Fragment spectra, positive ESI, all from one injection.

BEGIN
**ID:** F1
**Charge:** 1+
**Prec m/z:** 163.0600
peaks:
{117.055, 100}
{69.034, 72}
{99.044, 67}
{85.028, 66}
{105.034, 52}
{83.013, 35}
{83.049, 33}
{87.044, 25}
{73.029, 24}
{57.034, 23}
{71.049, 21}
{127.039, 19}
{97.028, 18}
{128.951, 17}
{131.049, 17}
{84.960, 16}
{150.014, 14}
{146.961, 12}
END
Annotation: Composition C6H11O5+; not identified further. (p = 1.00). tR 0.4 min.
Assigned peaks: 57.034 C3H5O+ | 69.034 C4H5O+ | 71.049 C4H7O+ | 73.029 C3H5O2+ | 83.013 C4H3O2+ | 83.049 C5H7O+ | 85.028 C4H5O2+ | 87.044 C4H7O2+ | 97.028 C5H5O2+ | 99.044 C5H7O2+ | 117.055 C5H9O3+ | 127.039 C6H7O3+

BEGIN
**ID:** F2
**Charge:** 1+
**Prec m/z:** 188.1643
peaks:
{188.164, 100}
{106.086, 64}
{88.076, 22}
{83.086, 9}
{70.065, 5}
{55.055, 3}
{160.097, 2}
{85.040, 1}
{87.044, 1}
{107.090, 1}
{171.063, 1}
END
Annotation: Likely formula C10H21NO2 ([M+H]+, ion C10H22NO2+). Class: Organonitrogen compounds. (p = 0.99). tR 0.4 min.
Ranked candidates for C10H21NO2 [M+H]+: Cyclohexyldiethanolamine, OCCN(CCO)C1CCCCC1: 39% | none of these: 61%
Assigned peaks: 55.055 C4H7+ | 70.065 C4H8N+ | 83.086 C6H11+ | 88.076 C4H10NO+ | 106.086 C4H12NO2+ | 188.164 precursor

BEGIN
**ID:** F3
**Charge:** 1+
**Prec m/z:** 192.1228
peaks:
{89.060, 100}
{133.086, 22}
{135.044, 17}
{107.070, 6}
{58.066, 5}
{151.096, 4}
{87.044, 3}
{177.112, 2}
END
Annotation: Composition C8H18NO4+; not identified further. (p = 0.98). tR 0.5 min.
Assigned peaks: 58.066 C3H8N+ | 89.060 C4H9O2+ | 107.070 C4H11O3+

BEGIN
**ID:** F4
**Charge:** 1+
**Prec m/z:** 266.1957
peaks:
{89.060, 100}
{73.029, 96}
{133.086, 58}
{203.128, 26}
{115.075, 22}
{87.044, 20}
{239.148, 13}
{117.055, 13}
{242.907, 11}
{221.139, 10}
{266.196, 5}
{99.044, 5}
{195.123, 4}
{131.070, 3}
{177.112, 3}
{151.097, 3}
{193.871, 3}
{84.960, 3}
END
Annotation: Composition C12H28NO5+; not identified further. (p = 0.98). tR 1.5 min.
Assigned peaks: 73.029 C3H5O2+ | 87.044 C4H7O2+ | 89.060 C4H9O2+ | 99.044 C5H7O2+ | 115.075 C6H11O2+ | 117.055 C5H9O3+ | 203.128 C10H19O4+ | 221.139 C10H21O5+ | 266.196 precursor

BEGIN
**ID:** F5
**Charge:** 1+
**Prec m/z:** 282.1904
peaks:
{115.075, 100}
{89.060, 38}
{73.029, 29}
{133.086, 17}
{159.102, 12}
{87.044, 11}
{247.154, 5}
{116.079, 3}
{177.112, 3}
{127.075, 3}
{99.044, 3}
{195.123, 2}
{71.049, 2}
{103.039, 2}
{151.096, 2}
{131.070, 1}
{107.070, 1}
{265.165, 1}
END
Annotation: Likely formula C12H24O6 ([M+NH4]+, ion C12H28NO6+). (p = 0.98). tR 1.8 min.
Ranked candidates for C12H24O6 [M+NH4]+: 2-[2-[2-(2-hydroxyethoxy)ethoxy]ethoxy]ethyl butanoate, CCCC(=O)OCCOCCOCCOCCO: 26% | CC(=O)CCOCCOCCOCCOCCO: 13% | CC(C)C(=O)OCCOCCOCCOCCO: 13% | none of these: 48%
Assigned peaks: 73.029 C3H5O2+ | 87.044 C4H7O2+ | 89.060 C4H9O2+ | 115.075 C6H11O2+ | 247.154 C12H23O5+

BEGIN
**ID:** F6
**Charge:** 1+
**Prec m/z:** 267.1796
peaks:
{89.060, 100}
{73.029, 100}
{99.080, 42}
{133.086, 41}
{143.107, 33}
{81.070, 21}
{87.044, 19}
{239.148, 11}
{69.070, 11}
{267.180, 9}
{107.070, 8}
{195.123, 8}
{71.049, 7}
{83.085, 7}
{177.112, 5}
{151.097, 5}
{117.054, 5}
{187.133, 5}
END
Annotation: Tentative composition C12H27O6+. This ion alone may not settle the call. (p = 0.87). tR 1.9 min.
Assigned peaks: 69.070 C5H9+ | 71.049 C4H7O+ | 73.029 C3H5O2+ | 81.070 C6H9+ | 83.085 C6H11+ | 87.044 C4H7O2+ | 89.060 C4H9O2+ | 99.080 C6H11O+ | 107.070 C4H11O3+ | 117.054 C5H9O3+ | 143.107 C8H15O2+ | 151.097 C6H15O4+ | 177.112 C8H17O4+ | 187.133 C10H19O3+ | 195.123 C8H19O5+ | 239.148 C10H23O6+ | 267.180 precursor

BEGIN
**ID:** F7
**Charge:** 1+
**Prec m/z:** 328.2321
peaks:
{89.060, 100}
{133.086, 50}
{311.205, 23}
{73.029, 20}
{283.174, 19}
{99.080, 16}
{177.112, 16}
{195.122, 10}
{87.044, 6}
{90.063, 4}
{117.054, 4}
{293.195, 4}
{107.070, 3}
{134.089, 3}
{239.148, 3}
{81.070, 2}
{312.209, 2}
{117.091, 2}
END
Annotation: Likely formula C14H30O7 ([M+NH4]+, ion C14H34NO7+). (p = 0.99). tR 1.9 min.
Ranked candidates for C14H30O7 [M+NH4]+: CCC(CO)(CO)COCCOCCOCCOCCO: 30% | CC(O)COC(C)COCCOCCOCCOCCO (in silico): 3% | CCCOCC(O)COCCOCCOCCOCCO (in silico): 3% | none of these: 64%
Assigned peaks: 73.029 C3H5O2+ | 87.044 C4H7O2+ | 89.060 C4H9O2+ | 99.080 C6H11O+ | 177.112 C8H17O4+ | 195.122 C8H19O5+ | 283.174 C12H27O7+ | 311.205 C14H31O7+

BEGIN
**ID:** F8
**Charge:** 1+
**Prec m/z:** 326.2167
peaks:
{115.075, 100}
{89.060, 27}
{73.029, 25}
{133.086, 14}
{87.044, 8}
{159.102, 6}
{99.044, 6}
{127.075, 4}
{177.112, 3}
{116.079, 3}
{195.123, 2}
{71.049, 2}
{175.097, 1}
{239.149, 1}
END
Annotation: Likely formula C14H28O7 ([M+NH4]+, ion C14H32NO7+). (p = 0.97). tR 1.9 min.
Ranked candidates for C14H28O7 [M+NH4]+: CC(=O)CCOCCOCCOCCOCCOCCO: 41% | C=COCCOCCOCCOCCOCCOCCO: 26% | CCCC(=O)OCCOCCOCCOCCOCCO: 3% | none of these: 30%
Assigned peaks: 73.029 C3H5O2+ | 87.044 C4H7O2+ | 89.060 C4H9O2+ | 99.044 C5H7O2+ | 115.075 C6H11O2+ | 159.102 C8H15O3+

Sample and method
Source given for the study: environmental samples
Instrument: Q Exactive
Preparation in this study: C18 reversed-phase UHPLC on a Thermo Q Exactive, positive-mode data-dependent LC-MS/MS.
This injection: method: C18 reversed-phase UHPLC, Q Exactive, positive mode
Study: EMP 500 Metabolomics
